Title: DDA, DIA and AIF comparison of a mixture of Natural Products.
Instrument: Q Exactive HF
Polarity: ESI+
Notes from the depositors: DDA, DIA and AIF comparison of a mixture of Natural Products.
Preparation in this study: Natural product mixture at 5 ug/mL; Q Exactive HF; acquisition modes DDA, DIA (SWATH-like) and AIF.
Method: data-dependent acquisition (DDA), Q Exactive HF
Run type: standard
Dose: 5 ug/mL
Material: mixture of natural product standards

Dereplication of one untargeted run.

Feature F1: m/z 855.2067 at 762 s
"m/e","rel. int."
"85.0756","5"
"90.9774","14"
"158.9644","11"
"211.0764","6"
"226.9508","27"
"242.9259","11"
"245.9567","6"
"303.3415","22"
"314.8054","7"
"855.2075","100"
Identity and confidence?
Not annotated.

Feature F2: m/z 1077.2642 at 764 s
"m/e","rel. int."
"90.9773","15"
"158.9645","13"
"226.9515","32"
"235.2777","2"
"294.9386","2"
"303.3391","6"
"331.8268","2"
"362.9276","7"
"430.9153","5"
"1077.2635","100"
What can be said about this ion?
No annotation.

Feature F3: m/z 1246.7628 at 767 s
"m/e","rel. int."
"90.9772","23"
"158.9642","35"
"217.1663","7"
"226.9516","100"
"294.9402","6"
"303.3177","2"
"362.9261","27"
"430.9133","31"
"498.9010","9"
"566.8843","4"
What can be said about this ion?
Not annotated.
